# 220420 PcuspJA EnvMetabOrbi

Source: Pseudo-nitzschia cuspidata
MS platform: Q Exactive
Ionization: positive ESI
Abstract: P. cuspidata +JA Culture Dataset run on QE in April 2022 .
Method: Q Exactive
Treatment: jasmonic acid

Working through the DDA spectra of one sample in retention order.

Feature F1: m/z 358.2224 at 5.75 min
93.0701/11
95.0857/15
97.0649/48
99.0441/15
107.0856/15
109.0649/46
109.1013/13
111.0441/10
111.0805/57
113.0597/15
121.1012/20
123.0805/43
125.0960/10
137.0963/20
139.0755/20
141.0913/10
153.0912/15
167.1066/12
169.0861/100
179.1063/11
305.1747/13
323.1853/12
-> C18H32NO6+; most likely C18H28O6 as [M+NH4]+. No structure assigned.
Assigned peaks: 93.0701 C7H9+; 95.0857 C7H11+; 97.0649 C6H9O+; 99.0441 C5H7O2+; 107.0856 C8H11+; 109.0649 C7H9O+; 109.1013 C8H13+; 111.0441 C6H7O2+; 111.0805 C7H11O+; 113.0597 C6H9O2+; 125.0960 C8H13O+; 139.0755 C8H11O2+; 141.0913 C8H13O2+; 153.0912 C9H13O2+; 167.1066 C10H15O2+; 169.0861 C9H13O3+; 179.1063 C11H15O2+; 305.1747 C18H25O4+; 323.1853 C18H27O5+

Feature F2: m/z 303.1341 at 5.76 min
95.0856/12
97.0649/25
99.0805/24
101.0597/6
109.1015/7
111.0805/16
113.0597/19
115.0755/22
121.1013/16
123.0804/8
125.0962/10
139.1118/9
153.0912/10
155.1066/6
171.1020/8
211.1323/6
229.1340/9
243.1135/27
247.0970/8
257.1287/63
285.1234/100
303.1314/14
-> The ion is C16H19N2O4+.
Assigned peaks: 95.0856 C7H11+; 97.0649 C6H9O+; 99.0805 C6H11O+; 101.0597 C5H9O2+; 109.1015 C8H13+; 111.0805 C7H11O+; 113.0597 C6H9O2+; 115.0755 C6H11O2+; 125.0962 C8H13O+; 139.1118 C9H15O+; 153.0912 C9H13O2+; 155.1066 C9H15O2+; 171.1020 C9H15O3+; 229.1340 C14H17N2O+; 243.1135 C14H15N2O2+; 247.0970 C14H15O4+; 257.1287 C15H17N2O2+; 285.1234 C16H17N2O3+; 303.1314 C16H19N2O4+ (precursor)

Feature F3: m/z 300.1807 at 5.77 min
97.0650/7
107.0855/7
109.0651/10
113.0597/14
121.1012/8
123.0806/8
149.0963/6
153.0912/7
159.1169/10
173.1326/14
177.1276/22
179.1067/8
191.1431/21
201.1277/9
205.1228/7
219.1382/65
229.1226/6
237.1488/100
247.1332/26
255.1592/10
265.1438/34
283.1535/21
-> C15H26NO5+; most likely C15H22O5 as [M+NH4]+. No structure assigned.
Assigned peaks: 97.0650 C6H9O+; 107.0855 C8H11+; 109.0651 C7H9O+; 113.0597 C6H9O2+; 149.0963 C10H13O+; 153.0912 C9H13O2+; 159.1169 C12H15+; 173.1326 C13H17+; 177.1276 C12H17O+; 179.1067 C11H15O2+; 191.1431 C13H19O+; 201.1277 C14H17O+; 205.1228 C13H17O2+; 219.1382 C14H19O2+; 229.1226 C15H17O2+; 237.1488 C14H21O3+; 247.1332 C15H19O3+; 255.1592 C14H23O4+; 265.1438 C15H21O4+; 283.1535 C15H23O5+

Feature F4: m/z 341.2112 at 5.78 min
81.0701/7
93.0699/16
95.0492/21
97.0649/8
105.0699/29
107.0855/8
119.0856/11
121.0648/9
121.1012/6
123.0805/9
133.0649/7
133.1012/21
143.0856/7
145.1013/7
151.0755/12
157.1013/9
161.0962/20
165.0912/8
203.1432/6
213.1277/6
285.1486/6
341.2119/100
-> The ion is C22H29O3+.
Assigned peaks: 81.0701 C6H9+; 93.0699 C7H9+; 95.0492 C6H7O+; 97.0649 C6H9O+; 105.0699 C8H9+; 107.0855 C8H11+; 119.0856 C9H11+; 121.0648 C8H9O+; 133.0649 C9H9O+; 143.0856 C11H11+; 145.1013 C11H13+; 151.0755 C9H11O2+; 157.1013 C12H13+; 161.0962 C11H13O+; 165.0912 C10H13O2+; 203.1432 C14H19O+; 213.1277 C15H17O+; 285.1486 C18H21O3+; 341.2119 C22H29O3+ (precursor)

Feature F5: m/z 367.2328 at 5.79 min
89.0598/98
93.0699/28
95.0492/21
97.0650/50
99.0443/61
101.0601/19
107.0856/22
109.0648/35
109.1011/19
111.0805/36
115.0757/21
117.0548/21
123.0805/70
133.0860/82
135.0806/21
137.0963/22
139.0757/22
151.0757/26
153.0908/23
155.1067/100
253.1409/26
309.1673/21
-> The ion is C17H35O8+. Another ion of the same compound would help confirm this.
Assigned peaks: 89.0598 C4H9O2+; 93.0699 C7H9+; 95.0492 C6H7O+; 97.0650 C6H9O+; 99.0443 C5H7O2+; 101.0601 C5H9O2+; 107.0856 C8H11+; 109.0648 C7H9O+; 109.1011 C8H13+; 111.0805 C7H11O+; 115.0757 C6H11O2+; 117.0548 C5H9O3+; 135.0806 C9H11O+; 139.0757 C8H11O2+; 151.0757 C9H11O2+; 153.0908 C9H13O2+; 155.1067 C9H15O2+

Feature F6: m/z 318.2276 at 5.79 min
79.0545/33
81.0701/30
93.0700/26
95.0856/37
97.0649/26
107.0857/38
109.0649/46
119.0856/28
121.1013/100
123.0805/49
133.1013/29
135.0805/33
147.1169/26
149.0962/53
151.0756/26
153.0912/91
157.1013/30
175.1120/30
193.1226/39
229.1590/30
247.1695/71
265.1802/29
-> C16H32NO5+; most likely C16H28O5 as [M+NH4]+. No structure assigned.
Assigned peaks: 79.0545 C6H7+; 81.0701 C6H9+; 93.0700 C7H9+; 95.0856 C7H11+; 97.0649 C6H9O+; 107.0857 C8H11+; 109.0649 C7H9O+; 119.0856 C9H11+; 135.0805 C9H11O+; 147.1169 C11H15+; 149.0962 C10H13O+; 151.0756 C9H11O2+; 153.0912 C9H13O2+; 157.1013 C12H13+; 229.1590 C16H21O+; 247.1695 C16H23O2+; 265.1802 C16H25O3+

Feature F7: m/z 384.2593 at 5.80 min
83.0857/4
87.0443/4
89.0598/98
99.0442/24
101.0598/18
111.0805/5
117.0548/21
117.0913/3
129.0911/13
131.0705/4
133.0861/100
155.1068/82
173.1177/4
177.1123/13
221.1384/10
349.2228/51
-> C17H38NO8+; most likely C17H34O8 as [M+NH4]+. No structure assigned.
Assigned peaks: 83.0857 C6H11+; 89.0598 C4H9O2+; 99.0442 C5H7O2+; 101.0598 C5H9O2+; 111.0805 C7H11O+; 117.0548 C5H9O3+; 129.0911 C7H13O2+; 131.0705 C6H11O3+; 155.1068 C9H15O2+; 177.1123 C8H17O4+; 221.1384 C10H21O5+; 349.2228 C17H33O7+

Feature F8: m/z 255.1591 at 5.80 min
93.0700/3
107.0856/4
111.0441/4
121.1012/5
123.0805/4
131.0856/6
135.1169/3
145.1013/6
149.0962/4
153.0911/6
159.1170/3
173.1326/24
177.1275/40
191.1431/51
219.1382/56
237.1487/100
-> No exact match. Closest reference: Loliolide, CC1(C)CC(O)CC2(C)OC(=O)C=C12 ([M+H]+ 197.1172), shifted by +58.0419 (+C3H6O). Formula C14H22O4, [M+H]+. The link is tentative.
Assigned peaks: 93.0700 C7H9+; 107.0856 C8H11+; 131.0856 C10H11+; 135.1169 C10H15+; 149.0962 C10H13O+; 153.0911 C9H13O2+; 177.1275 C12H17O+; 191.1431 C13H19O+; 219.1382 C14H19O2+; 237.1487 C14H21O3+
